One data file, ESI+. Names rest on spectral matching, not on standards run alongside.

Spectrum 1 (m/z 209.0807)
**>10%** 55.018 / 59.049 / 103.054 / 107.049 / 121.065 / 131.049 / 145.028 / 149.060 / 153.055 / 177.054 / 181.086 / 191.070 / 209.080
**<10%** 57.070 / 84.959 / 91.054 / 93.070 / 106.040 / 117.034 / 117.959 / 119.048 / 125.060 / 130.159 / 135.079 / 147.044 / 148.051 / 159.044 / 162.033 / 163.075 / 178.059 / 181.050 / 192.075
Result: Level 3: C11H12O4 | [M+H]+ | Sinapaldehyde or isomer | COc1cc(C=CC=O)cc(OC)c1O. Compound class: Phenols. It comes off at 664 s.
Fragment ions: 209.080 C11H13O4+ precursor; 191.070 C11H11O3+ (loss of H2O); 177.054 C10H9O3+ (loss of CH4O); 159.044 C10H7O2+ (loss of CH6O2); 153.055 C8H9O3+ (loss of C3H4O); 149.060 C9H9O2+ (loss of C2H4O2); 147.044 C9H7O2+ (loss of C2H6O2); 145.028 C9H5O2+ (loss of C2H8O2); 131.049 C9H7O+ (loss of C2H6O3); 121.065 C8H9O+ (loss of C3H4O3); 119.048 C8H7O+ (loss of C3H6O3); 117.034 C8H5O+ (loss of C3H8O3); 107.049 C7H7O+; 103.054 C8H7+; 93.070 C7H9+; 91.054 C7H7+; 55.018 C3H3O+

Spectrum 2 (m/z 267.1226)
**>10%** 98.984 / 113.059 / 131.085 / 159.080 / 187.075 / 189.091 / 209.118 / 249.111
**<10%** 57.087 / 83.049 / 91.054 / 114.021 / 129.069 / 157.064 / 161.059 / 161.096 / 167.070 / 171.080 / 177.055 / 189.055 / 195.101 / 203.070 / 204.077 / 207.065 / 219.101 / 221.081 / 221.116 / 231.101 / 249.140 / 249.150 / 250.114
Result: C14H19O5+; most likely C14H18O5 as [M+H]+. No structure assigned. Confidence 0.90. It comes off at 518 s.
Fragment ions: 249.111 C14H17O4+ (loss of H2O); 231.101 C14H15O3+ (loss of 2 H2O); 221.116 C13H17O3+ (loss of CH2O2); 221.081 C12H13O4+ (loss of C2H6O); 219.101 C13H15O3+ (loss of CH4O2); 209.118 C12H17O3+ (loss of C2H2O2); 207.065 C11H11O4+ (loss of C3H8O); 195.101 C11H15O3+ (loss of C3H4O2); 189.091 C12H13O2+ (loss of C2H6O3); 187.075 C12H11O2+ (loss of C2H8O3); 171.080 C12H11O+ (loss of C2H8O4); 161.096 C11H13O+; 161.059 C10H9O2+; 159.080 C11H11O+; 131.085 C10H11+; 113.059 C6H9O2+; 83.049 C5H7O+

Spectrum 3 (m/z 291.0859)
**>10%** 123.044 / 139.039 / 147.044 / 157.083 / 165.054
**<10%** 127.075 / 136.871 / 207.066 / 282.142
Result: epicatechin, C15H14O6, [M+H]+, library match (level 2). SMILES Oc1cc(O)c2c(c1)OC(c1ccc(O)c(O)c1)C(O)C2 The spectrum does not separate it from 3`,4,4`,5,7-Pentahydroxyflavan (Oc1cc(O)c2c(c1)OC(c1ccc(O)c(O)c1)CC2O). Belongs to Phenylpropanoids and polyketides / Flavonoids. It comes off at 484 s.
Fragment ions: 207.066 C11H11O4+ (loss of C4H4O2); 165.054 C9H9O3+; 147.044 C9H7O2+; 139.039 C7H7O3+; 123.044 C7H7O2+

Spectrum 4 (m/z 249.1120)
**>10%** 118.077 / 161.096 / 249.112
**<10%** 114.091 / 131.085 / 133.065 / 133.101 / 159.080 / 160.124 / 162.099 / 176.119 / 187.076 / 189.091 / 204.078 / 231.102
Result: Composition C14H17O4+; not identified further. Confidence 0.99. It comes off at 517 s.
Fragment ions: 249.112 C14H17O4+ precursor; 231.102 C14H15O3+ (loss of H2O); 187.076 C12H11O2+ (loss of C2H6O2); 161.096 C11H13O+ (loss of C3H4O3); 159.080 C11H11O+ (loss of C3H6O3); 133.065 C9H9O+; 131.085 C10H11+

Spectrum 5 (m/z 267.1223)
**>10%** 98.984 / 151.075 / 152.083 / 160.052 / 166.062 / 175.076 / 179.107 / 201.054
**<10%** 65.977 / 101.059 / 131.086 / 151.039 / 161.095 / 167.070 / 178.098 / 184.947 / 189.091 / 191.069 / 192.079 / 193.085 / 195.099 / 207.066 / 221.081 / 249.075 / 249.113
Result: C14H19O5+; most likely C14H18O5 as [M+H]+. No structure assigned. Confidence 0.92. It comes off at 579 s.
Fragment ions: 249.113 C14H17O4+ (loss of H2O); 221.081 C12H13O4+ (loss of C2H6O); 207.066 C11H11O4+ (loss of C3H8O); 201.054 C12H9O3+ (loss of C2H10O2); 193.085 C11H13O3+ (loss of C3H6O2); 191.069 C11H11O3+ (loss of C3H8O2); 189.091 C12H13O2+ (loss of C2H6O3); 179.107 C11H15O2+ (loss of C3H4O3); 175.076 C11H11O2+ (loss of C3H8O3); 167.070 C9H11O3+; 161.095 C11H13O+; 151.075 C9H11O2+; 151.039 C8H7O3+; 131.086 C10H11+; 101.059 C5H9O2+

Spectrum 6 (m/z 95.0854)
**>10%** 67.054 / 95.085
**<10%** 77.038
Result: Composition C7H11+; not identified further. Confidence 0.99. It comes off at 288 s.
Fragment ions: 95.085 C7H11+ precursor; 67.054 C5H7+ (loss of C2H4)

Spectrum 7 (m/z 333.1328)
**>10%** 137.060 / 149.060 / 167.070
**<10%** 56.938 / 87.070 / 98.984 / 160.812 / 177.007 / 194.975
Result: Composition C18H21O6+; not identified further. Confidence 1.00. It comes off at 305 s.
Fragment ions: 167.070 C9H11O3+; 149.060 C9H9O2+; 137.060 C8H9O2+

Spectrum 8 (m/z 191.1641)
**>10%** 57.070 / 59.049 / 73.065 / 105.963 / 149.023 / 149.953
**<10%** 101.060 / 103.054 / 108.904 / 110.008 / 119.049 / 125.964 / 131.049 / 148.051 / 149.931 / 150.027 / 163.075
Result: C10H23O3+; most likely C10H22O3 as [M+H]+. No structure assigned. Class: Organooxygen compounds. Confidence 0.93. It comes off at 523 s.
Candidates for C10H22O3 [M+H]+, with the chance of each: 20% 1-(1-butoxypropan-2-yloxy)propan-2-ol, CCCCOCC(C)OCC(C)O; 4% 2-(2-butoxypropoxy)propan-1-ol, CCCCOC(C)COC(C)CO; 76% none of these
Fragment ions: 101.060 C5H9O2+ (loss of C5H14O); 73.065 C4H9O+; 59.049 C3H7O+; 57.070 C4H9+

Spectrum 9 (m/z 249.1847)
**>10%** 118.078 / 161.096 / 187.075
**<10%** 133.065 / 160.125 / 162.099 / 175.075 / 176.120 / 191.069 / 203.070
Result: Composition C16H25O2+; not identified further. Possibly formed in the source. Confidence 0.98. It comes off at 544 s.
Fragment ions: 161.096 C11H13O+ (loss of C5H12O)

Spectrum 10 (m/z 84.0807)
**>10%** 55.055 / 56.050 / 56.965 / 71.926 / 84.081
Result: C5H10N+; most likely C5H9N as [M+H]+. No structure assigned. Confidence 0.91. It comes off at 411 s.
Candidates for C5H9N [M+H]+, with the chance of each: 37% 2-methyl-1-azabicyclo[1.1.1]pentane, CC1C2CN1C2; 12% 1,2,3,6-Tetrahydropyridine, C1=CCNCC1; 11% 4-methyl-1-azabicyclo[2.1.0]pentane, CC12CCN1C2; 40% none of these
Fragment ions: 84.081 C5H10N+ precursor; 56.050 C3H6N+ (loss of C2H4); 55.055 C4H7+ (loss of CH3N)

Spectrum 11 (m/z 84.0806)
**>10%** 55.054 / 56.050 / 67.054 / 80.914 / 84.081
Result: C5H10N+; most likely C5H9N as [M+H]+. No structure assigned. Confidence 0.90. It comes off at 438 s.
Candidates for C5H9N [M+H]+, with the chance of each: 34% 1,4-dimethyl-2-azabicyclo[1.1.0]butane, CC1C2NC12C; 10% 4-ethyl-2-azabicyclo[1.1.0]butane, CCC1C2NC12; 9% 1,2,3,6-Tetrahydropyridine, C1=CCNCC1; 47% none of these
Fragment ions: 84.081 C5H10N+ precursor; 67.054 C5H7+ (loss of NH3); 56.050 C3H6N+ (loss of C2H4); 55.054 C4H7+ (loss of CH3N)

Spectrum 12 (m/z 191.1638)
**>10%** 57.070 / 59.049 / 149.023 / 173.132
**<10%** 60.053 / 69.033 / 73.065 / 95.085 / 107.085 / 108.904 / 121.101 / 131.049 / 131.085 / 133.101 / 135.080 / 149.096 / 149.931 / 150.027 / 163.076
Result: C10H23O3+; most likely C10H22O3 as [M+H]+. No structure assigned. Class: Organooxygen compounds. Confidence 0.92. It comes off at 586 s.
Candidates for C10H22O3 [M+H]+, with the chance of each: 17% 1-(1-butoxypropan-2-yloxy)propan-2-ol, CCCCOCC(C)OCC(C)O; 3% 3-(3-butoxypropoxy)propan-1-ol, CCCCOCCCOCCCO (in silico); 80% none of these
Fragment ions: 59.049 C3H7O+; 57.070 C4H9+

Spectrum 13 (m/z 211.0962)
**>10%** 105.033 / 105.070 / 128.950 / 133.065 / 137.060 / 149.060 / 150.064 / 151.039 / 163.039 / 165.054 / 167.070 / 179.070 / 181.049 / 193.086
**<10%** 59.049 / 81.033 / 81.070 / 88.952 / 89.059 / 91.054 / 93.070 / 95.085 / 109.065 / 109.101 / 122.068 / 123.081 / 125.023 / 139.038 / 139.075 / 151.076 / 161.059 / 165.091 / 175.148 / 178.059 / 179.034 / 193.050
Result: C11H15O4+; most likely C11H14O4 as [M+H]+. No structure assigned. Confidence 0.94. It comes off at 546 s.
Fragment ions: 193.086 C11H13O3+ (loss of H2O); 181.049 C9H9O4+ (loss of C2H6); 179.070 C10H11O3+ (loss of CH4O); 167.070 C9H11O3+ (loss of C2H4O); 165.091 C10H13O2+ (loss of CH2O2); 165.054 C9H9O3+ (loss of C2H6O); 163.039 C9H7O3+ (loss of C2H8O); 151.076 C9H11O2+ (loss of C2H4O2); 151.039 C8H7O3+ (loss of C3H8O); 149.060 C9H9O2+ (loss of C2H6O2); 139.075 C8H11O2+ (loss of C3H4O2); 137.060 C8H9O2+ (loss of C3H6O2); 133.065 C9H9O+ (loss of C2H6O3); 125.023 C6H5O3+ (loss of C5H10O); 109.065 C7H9O+; 105.070 C8H9+; 105.033 C7H5O+; 95.085 C7H11+; 91.054 C7H7+; 89.059 C4H9O2+; 81.033 C5H5O+

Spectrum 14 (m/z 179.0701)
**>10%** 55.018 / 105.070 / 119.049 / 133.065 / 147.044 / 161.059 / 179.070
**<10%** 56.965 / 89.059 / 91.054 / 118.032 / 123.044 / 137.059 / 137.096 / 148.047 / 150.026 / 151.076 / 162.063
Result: Putatively Coniferyl aldehyde (C10H10O3, [M+H]+): COc1cc(C=CC=O)ccc1O. Class: Phenols. It comes off at 591 s.
Fragment ions: 179.070 C10H11O3+ precursor; 161.059 C10H9O2+ (loss of H2O); 151.076 C9H11O2+ (loss of CO); 147.044 C9H7O2+ coumaroyl acylium; 137.059 C8H9O2+ (loss of C2H2O); 133.065 C9H9O+ (loss of CH2O2); 123.044 C7H7O2+ (*c1ccc(O)c(OC)c1); 119.049 C8H7O+ (loss of C2H4O2); 105.070 C8H9+ (loss of C2H2O3); 91.054 C7H7+ benzyl/tropylium; 55.018 C3H3O+

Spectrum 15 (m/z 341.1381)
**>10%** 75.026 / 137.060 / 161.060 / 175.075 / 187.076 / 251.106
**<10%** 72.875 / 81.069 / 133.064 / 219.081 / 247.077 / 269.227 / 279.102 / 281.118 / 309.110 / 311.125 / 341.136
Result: Composition C20H21O5+; not identified further. Confidence 1.00. It comes off at 584 s.
Fragment ions: 341.136 C20H21O5+ precursor; 311.125 C19H19O4+ (loss of CH2O); 309.110 C19H17O4+ (loss of CH4O); 281.118 C18H17O3+ (loss of C2H4O2); 279.102 C18H15O3+ (loss of C2H6O2); 251.106 C17H15O2+ (loss of C3H6O3); 219.081 C16H11O+; 187.076 C12H11O2+; 175.075 C11H11O2+; 161.060 C10H9O2+; 137.060 C8H9O2+; 133.064 C9H9O+

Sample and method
Listed for the study as a whole: Bacteria, Fungi
Instrument: Q Exactive Plus
Sample metadata: method: reverse phase LC-MS/MS, Q Exactive Plus; extract: 50% methanol soak; material: wood shavings extract
Study: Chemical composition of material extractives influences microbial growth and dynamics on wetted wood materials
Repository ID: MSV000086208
